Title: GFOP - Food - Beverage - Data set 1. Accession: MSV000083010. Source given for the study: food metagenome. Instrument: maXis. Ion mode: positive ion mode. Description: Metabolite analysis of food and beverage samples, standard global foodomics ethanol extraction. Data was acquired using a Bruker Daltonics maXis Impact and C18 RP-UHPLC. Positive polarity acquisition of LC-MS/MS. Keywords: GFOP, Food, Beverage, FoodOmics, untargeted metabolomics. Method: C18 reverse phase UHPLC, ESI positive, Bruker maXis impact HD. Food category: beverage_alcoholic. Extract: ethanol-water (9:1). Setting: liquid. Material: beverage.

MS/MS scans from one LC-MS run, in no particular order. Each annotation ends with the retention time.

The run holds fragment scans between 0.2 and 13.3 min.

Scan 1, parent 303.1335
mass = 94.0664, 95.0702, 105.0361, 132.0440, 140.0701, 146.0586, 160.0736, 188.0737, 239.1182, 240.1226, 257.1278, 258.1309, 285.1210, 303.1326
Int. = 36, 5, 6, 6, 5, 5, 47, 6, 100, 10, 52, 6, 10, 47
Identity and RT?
Composition C16H19N2O4+; not identified further. (p = 0.99). Observed at 105 s.
Fragment ions: 303.1326: precursor; 257.1278: C15H17N2O2+; 239.1182: C15H15N2O+; 140.0701: C7H10NO2+; 132.0440: C8H6NO+

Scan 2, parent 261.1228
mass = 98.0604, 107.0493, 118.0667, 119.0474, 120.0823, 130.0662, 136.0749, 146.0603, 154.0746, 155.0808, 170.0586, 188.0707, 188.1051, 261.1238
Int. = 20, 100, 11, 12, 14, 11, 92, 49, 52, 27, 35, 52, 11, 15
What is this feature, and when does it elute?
Tentative: cyclo(tyrosyl-prolyl) (C14H16N2O3, [M+H]+), O=C1C(Cc2ccc(O)cc2)N=C(O)C2CCCN12, or a close isomer. (Carboxylic acids and derivatives). Observed at 92 s.
Fragment ions: 261.1238: precursor; 155.0808: C7H11N2O2+; 154.0746: C7H10N2O2+•; 136.0749: C8H10NO+; 107.0493: C7H7O+; 98.0604: C5H8NO+

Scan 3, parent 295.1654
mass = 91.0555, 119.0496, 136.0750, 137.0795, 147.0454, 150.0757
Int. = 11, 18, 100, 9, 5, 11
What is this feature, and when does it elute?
[M+H]+ of C15H22N2O4: H-Tyr-Leu-OH, CC(C)CC(NC(=O)C(N)Cc1ccc(O)cc1)C(=O)O, or an isomer much like it. Likely class: Carboxylic acids and derivatives. (p = 0.95). Observed at 120 s.
Candidates for C15H22N2O4 [M+H]+, with the chance of each: 40% H-Tyr-Leu-OH, CC(C)CC(NC(=O)C(N)Cc1ccc(O)cc1)C(=O)O; 9% H-Tyr-Ile-OH, CCC(C)C(NC(=O)C(N)Cc1ccc(O)cc1)C(=O)O; 51% none of these
Fragment ions: 150.0757: C5H12NO4+; 136.0750: C8H10NO+; 119.0496: C8H7O+

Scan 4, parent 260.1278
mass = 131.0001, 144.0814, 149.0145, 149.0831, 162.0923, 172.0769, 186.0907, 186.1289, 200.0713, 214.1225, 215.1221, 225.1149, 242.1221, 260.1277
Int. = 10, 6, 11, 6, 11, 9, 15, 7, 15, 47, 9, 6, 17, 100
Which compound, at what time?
Ion C15H18NO3+, likely [M+H]+ of C15H17NO3; structure open. (p = 0.92). Observed at 100 s.
Fragment ions: 260.1277: precursor; 225.1149: C15H15NO+•; 214.1225: C14H16NO+; 200.0713: C12H10NO2+; 186.1289: C13H16N+; 186.0907: C12H12NO+; 162.0923: C10H12NO+; 149.0831: C9H11NO+•; 144.0814: C10H10N+

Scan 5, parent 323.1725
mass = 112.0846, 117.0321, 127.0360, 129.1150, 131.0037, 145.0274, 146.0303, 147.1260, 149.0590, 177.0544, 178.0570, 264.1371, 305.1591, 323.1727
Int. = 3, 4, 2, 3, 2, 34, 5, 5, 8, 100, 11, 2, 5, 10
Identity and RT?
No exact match. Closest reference: Feruloyl agmatine, COc1cc(C=CC(=O)NCCCCN=C(N)N)ccc1O ([M+H]+ 307.1765), shifted by +15.9949 (+O). 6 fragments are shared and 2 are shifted. Likely C15H22N4O4, observed as [M+H]+. The scaffold is a hypothesis. Observed at 140 s.
Fragment ions: 323.1727: precursor; 177.0544: C10H9O3+; 149.0590: C9H9O2+; 145.0274: C9H5O2+

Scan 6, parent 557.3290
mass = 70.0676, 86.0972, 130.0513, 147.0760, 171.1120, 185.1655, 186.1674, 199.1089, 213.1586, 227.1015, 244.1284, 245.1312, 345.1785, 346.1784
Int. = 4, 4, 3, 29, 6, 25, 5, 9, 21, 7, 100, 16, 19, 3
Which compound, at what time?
Ion C25H45N6O8+, likely [M+H]+ of C25H44N6O8; structure open. Likely class: Polypeptides. (p = 0.99). Observed at 149 s.
Fragment ions: 244.1284: C10H18N3O4+; 227.1015: C10H15N2O4+; 213.1586: C11H21N2O2+; 199.1089: C9H15N2O3+; 185.1655: C10H21N2O+; 171.1120: C8H15N2O2+; 147.0760: C5H11N2O3+

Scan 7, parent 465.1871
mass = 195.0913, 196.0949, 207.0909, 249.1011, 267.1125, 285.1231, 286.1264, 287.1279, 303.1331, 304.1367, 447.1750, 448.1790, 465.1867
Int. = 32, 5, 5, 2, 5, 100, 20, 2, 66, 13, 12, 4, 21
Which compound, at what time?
Ion C22H29N2O9+, likely [M+H]+ of C22H28N2O9; structure open. Likely class: Harmala alkaloids. (p = 0.96). Observed at 133 s.
Fragment ions: 465.1867: precursor; 447.1750: C22H27N2O8+; 303.1331: C16H19N2O4+; 285.1231: C16H17N2O3+; 267.1125: C16H15N2O2+; 207.0909: C14H11N2+; 195.0913: C13H11N2+

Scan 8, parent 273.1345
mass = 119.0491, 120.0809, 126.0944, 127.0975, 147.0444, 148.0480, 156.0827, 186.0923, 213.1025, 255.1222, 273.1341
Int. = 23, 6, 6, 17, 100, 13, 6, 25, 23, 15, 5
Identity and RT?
Ion C14H17N4O2+, likely [M+H]+ of C14H16N4O2; structure open. Likely class: Cinnamic acids and derivatives. (p = 0.95). Observed at 89 s.
Fragment ions: 273.1341: precursor; 255.1222: C14H15N4O+; 213.1025: C13H13N2O+; 186.0923: C12H12NO+; 147.0444: C9H7O2+; 127.0975: C5H11N4+; 120.0809: C8H10N+; 119.0491: C8H7O+

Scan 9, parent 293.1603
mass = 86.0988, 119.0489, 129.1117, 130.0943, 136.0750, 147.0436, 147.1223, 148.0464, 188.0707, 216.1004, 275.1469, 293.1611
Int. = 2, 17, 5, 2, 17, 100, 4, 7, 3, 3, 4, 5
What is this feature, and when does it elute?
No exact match. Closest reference: Coumaroyl agmatine, NC(N)=NCCCCNC(=O)C=Cc1ccc(O)cc1 ([M+H]+ 277.1659), shifted by +15.9949 (+O). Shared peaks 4, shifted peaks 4. That gives C14H20N4O3 ([M+H]+). Reads as an extra oxygen (hydroxylated or oxidized form). The formula is firmer than the structure. Observed at 84 s.
Fragment ions: 293.1611: precursor; 147.0436: C9H7O2+; 119.0489: C8H7O+

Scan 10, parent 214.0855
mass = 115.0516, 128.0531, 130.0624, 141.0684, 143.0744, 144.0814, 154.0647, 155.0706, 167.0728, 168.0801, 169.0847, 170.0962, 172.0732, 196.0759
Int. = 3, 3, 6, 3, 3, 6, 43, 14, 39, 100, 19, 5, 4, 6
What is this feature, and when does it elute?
Ion C13H12NO2+, likely [M+H]+ of C13H11NO2; structure open. (p = 0.95). Observed at 111 s.
Candidates for C13H11NO2 [M+H]+, with the chance of each: 5% 5-(1H-indol-3-yl)penta-2,4-dienoic acid, O=C(O)C=CC=Cc1c[nH]c2ccccc12; 5% 2-(3H-pyrrolo[1,2-a]indol-3-yl)acetic acid, O=C(O)CC1C=Cn2c1cc1ccccc12; 90% none of these
Fragment ions: 196.0759: C13H10NO+; 170.0962: C12H12N+; 168.0801: C12H10N+; 167.0728: C12H9N+•; 154.0647: C11H8N+; 144.0814: C10H10N+
